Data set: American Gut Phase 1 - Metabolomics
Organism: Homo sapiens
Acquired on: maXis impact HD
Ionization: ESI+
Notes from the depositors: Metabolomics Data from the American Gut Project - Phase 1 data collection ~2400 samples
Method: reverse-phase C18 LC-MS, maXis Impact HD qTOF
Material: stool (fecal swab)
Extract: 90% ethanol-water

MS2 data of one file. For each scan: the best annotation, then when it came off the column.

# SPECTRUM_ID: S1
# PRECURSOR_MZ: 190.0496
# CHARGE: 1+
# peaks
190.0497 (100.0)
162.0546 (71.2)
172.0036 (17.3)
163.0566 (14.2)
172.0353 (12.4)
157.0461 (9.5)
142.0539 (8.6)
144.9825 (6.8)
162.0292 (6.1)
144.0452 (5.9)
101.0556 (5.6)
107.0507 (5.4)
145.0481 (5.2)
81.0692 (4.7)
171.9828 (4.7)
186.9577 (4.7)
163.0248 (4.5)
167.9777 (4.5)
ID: Ion C10H8NO3+, likely [M+H]+ of C10H7NO3; structure open. Confidence 0.95. Observed at 122 s.
Peak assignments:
162.0546 C9H8NO2+
190.0497 C10H8NO3+ precursor
Candidates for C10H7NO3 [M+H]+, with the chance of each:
0.10 8-hydroxy-2-quinolinecarboxylic acid, O=C(O)c1ccc2cccc(O)c2n1
0.03 1,3-dihydro-1-benzazepine-2,6,7-trione, O=C1CC=CC2=C(C=CC(=O)C2=O)N1
0.87 other

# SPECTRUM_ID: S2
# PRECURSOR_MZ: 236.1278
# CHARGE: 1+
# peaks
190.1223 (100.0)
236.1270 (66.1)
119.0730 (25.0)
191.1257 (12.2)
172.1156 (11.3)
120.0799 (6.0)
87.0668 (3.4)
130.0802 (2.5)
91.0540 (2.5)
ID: Ion C13H18NO3+, likely [M+H]+ of C13H17NO3; structure open. Confidence 0.97. Observed at 106 s.
Peak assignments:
119.0730 C8H9N+•
120.0799 C8H10N+
190.1223 C12H16NO+
236.1270 C13H18NO3+ precursor
Candidates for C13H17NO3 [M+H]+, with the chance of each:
0.19 CC(=O)C(C)NC(Cc1ccccc1)C(=O)O (in silico)
0.81 other

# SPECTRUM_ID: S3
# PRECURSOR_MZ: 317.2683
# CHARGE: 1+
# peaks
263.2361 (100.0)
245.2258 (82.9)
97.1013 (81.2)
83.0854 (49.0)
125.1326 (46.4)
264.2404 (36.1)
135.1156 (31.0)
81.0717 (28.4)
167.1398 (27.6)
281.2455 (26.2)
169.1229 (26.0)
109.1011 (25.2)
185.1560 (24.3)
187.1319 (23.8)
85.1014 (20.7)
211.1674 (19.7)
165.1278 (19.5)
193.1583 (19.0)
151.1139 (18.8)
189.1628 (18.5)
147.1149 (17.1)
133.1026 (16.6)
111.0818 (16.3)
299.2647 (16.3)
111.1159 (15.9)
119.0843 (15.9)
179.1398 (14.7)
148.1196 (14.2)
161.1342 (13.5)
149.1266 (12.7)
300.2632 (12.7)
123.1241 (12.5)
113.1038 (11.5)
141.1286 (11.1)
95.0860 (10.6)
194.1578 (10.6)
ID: Ion C18H37O4+, likely [M+H]+ of C18H36O4; structure open. Confidence 0.92. Observed at 322 s.
Peak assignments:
83.0854 C6H11+
85.1014 C6H13+
95.0860 C7H11+
97.1013 C7H13+
109.1011 C8H13+
111.1159 C8H15+
119.0843 C9H11+
125.1326 C9H17+
135.1156 C10H15+
187.1319 C10H19O3+
245.2258 C18H29+
263.2361 C18H31O+
281.2455 C18H33O2+

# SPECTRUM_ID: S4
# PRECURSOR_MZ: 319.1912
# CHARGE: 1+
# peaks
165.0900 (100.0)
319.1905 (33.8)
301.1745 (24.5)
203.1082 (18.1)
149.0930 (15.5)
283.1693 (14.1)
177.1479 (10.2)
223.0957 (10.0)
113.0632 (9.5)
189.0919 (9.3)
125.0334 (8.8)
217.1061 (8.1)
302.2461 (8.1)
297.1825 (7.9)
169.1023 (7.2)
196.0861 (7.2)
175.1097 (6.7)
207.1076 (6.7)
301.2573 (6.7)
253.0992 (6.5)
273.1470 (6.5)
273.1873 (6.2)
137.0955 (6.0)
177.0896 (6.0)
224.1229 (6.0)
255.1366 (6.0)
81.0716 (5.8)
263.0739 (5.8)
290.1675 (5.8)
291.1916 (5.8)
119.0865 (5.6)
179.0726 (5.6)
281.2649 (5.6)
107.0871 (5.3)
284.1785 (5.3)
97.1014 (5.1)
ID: The ion is C19H27O4+. Confidence 0.94. Observed at 281 s.
Peak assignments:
97.1014 C7H13+
137.0955 C9H13O+
165.0900 C10H13O2+
177.0896 C11H13O2+
177.1479 C9H21O3+
223.0957 C12H15O4+
255.1366 C17H19O2+
273.1470 C17H21O3+
283.1693 C19H23O2+
319.1905 C19H27O4+ precursor

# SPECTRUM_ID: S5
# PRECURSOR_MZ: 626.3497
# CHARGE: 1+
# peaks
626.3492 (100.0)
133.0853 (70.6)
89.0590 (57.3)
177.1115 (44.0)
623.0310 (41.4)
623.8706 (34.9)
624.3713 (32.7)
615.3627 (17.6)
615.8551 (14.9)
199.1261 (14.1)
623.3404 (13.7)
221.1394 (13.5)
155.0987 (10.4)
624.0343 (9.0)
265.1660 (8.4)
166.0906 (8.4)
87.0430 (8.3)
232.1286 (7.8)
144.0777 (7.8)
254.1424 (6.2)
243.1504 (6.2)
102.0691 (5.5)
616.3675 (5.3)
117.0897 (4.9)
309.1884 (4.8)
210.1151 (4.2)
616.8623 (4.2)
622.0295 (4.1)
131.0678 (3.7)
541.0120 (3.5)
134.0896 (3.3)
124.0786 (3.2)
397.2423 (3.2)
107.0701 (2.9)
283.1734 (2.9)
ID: The ion is C30H53NNaO11+. Another ion of the same compound would help confirm this. Confidence 0.94. Observed at 221 s.
Peak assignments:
87.0430 C4H7O2+
89.0590 C4H9O2+
107.0701 C4H11O3+
117.0897 C6H13O2+
133.0853 C6H13O3+
144.0777 C8H11NNa+
177.1115 C8H17O4+
221.1394 C13H19NO2+•
265.1660 C15H23NO3+•
283.1734 C12H27O7+
309.1884 C14H29O7+
397.2423 C18H37O9+
626.3492 C30H53NNaO11+ precursor

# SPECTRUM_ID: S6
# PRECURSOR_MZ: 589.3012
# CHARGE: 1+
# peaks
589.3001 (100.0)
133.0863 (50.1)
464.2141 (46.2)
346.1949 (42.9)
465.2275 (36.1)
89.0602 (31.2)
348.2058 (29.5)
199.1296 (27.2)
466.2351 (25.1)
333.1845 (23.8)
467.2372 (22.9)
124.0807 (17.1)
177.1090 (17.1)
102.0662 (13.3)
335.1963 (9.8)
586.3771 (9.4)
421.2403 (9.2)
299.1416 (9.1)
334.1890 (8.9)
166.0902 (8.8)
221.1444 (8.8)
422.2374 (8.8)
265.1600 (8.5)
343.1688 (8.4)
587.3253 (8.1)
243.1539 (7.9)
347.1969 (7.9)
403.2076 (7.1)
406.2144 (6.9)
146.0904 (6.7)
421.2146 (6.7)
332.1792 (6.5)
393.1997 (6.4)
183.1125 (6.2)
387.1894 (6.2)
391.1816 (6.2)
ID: Ion C33H41N4O6+, likely [M+H]+ of C33H40N4O6; structure open. Confidence 0.94. Observed at 251 s.
Peak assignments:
102.0662 C3H8N3O+
183.1125 C9H15N2O2+
299.1416 C22H19O+
332.1792 C14H26N3O6+
333.1845 C23H25O2+
335.1963 C18H27N2O4+
343.1688 C24H23O2+
346.1949 C15H28N3O6+
348.2058 C22H26N3O+
387.1894 C21H27N2O5+
393.1997 C20H29N2O6+
403.2076 C21H29N3O5+•
406.2144 C29H28NO+
421.2146 C30H29O2+
421.2403 C30H31NO+•
464.2141 C26H30N3O5+
466.2351 C31H32NO3+
589.3001 C33H41N4O6+ precursor

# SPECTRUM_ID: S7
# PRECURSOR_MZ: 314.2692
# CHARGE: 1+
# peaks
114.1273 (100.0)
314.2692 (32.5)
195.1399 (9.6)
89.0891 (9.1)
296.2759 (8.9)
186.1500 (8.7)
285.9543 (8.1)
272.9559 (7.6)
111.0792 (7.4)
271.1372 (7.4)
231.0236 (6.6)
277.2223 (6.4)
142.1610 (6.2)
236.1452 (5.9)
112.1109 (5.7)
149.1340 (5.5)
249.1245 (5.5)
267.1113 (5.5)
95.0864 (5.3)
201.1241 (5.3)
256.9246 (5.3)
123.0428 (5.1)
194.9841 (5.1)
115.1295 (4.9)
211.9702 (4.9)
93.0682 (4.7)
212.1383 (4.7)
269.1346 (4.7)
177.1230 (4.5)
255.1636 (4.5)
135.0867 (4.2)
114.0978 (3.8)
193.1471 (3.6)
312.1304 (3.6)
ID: The ion is C18H36NO3+. Confidence 0.98. Observed at 271 s.
Peak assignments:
111.0792 C7H11O+
112.1109 C7H14N+
114.1273 C7H16N+
123.0428 C7H7O2+
314.2692 C18H36NO3+ precursor

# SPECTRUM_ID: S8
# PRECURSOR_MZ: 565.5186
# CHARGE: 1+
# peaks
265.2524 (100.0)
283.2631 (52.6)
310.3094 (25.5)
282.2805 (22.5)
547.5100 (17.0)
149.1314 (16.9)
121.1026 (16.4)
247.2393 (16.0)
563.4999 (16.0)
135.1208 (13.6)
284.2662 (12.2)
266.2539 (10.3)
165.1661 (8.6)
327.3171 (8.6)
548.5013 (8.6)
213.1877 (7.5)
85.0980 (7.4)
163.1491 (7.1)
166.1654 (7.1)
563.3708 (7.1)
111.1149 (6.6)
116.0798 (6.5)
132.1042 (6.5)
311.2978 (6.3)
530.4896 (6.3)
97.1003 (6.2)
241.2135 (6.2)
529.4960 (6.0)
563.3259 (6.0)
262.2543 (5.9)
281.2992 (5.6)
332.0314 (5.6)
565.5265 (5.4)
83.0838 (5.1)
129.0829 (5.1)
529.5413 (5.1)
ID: The ion is C36H69O4+. Confidence 1.00. Observed at 573 s.
Peak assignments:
97.1003 C7H13+
149.1314 C11H17+
265.2524 C18H33O+
283.2631 C18H35O2+
529.4960 C36H65O2+

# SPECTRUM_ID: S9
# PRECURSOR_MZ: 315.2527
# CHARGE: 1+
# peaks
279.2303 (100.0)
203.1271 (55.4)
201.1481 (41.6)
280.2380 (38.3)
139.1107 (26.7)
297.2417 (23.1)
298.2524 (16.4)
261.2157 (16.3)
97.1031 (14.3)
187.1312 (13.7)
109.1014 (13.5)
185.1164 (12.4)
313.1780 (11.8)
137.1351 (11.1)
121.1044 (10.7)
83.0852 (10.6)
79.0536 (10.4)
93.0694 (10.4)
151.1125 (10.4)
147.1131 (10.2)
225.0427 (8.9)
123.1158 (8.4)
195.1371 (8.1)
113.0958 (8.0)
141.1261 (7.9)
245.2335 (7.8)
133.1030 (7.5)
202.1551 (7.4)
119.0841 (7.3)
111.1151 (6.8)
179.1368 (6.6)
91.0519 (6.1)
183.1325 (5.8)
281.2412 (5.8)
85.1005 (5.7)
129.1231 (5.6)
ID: Ion C18H35O4+, likely [M+H]+ of C18H34O4; structure open. Confidence 0.94. Observed at 331 s.
Peak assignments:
79.0536 C6H7+
83.0852 C6H11+
85.1005 C6H13+
93.0694 C7H9+
109.1014 C8H13+
113.0958 C7H13O+
119.0841 C9H11+
123.1158 C9H15+
139.1107 C9H15O+
141.1261 C9H17O+
185.1164 C10H17O3+
187.1312 C10H19O3+
201.1481 C11H21O3+
203.1271 C10H19O4+
279.2303 C18H31O2+
297.2417 C18H33O3+
Candidates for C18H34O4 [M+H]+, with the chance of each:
0.11 CCCCCCC(O)CC(=O)CCCCCCCCC(=O)O (in silico)
0.89 other

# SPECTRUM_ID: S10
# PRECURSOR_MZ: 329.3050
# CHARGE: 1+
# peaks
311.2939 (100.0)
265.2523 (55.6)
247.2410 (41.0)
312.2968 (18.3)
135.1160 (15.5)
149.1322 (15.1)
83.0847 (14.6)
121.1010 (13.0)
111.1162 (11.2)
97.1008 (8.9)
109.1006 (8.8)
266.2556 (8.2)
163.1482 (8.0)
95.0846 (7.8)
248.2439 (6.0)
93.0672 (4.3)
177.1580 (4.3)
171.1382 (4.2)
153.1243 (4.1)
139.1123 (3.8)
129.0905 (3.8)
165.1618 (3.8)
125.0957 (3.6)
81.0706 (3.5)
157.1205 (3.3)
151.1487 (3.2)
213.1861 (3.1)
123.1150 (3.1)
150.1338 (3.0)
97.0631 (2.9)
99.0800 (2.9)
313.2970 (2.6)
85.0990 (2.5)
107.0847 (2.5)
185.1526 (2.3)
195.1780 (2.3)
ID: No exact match. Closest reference: Methyl 12-hydroxyoctadecanoate, CCCCCCC(O)CCCCCCCCCCC(=O)OC ([M+H]+ 315.2894), shifted by +14.0157 (+CH2). Ion C20H41O3+, neutral C20H40O3. Reads as one more CH2 (methylated form or homolog). The formula is firmer than the structure. Observed at 457 s.
Peak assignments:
83.0847 C6H11+
95.0846 C7H11+
97.1008 C7H13+
107.0847 C8H11+
109.1006 C8H13+
111.1162 C8H15+
121.1010 C9H13+
125.0957 C8H13O+
129.0905 C7H13O2+
135.1160 C10H15+
149.1322 C11H17+
163.1482 C12H19+
171.1382 C10H19O2+
185.1526 C11H21O2+
247.2410 C18H31+
265.2523 C18H33O+
311.2939 C20H39O2+

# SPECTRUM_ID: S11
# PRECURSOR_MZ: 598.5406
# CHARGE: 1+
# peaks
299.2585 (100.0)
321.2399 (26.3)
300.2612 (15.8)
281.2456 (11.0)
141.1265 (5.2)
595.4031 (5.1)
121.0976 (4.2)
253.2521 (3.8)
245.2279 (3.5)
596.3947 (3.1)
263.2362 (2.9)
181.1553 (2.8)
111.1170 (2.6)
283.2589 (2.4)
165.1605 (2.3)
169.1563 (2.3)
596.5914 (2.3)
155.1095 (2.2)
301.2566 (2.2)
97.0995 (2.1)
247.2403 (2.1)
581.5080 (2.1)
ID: The ion is C36H72NO5+. Confidence 0.97. Observed at 570 s.
Peak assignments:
141.1265 C9H17O+
281.2456 C18H33O2+
299.2585 C21H33N+•
321.2399 C20H33O3+
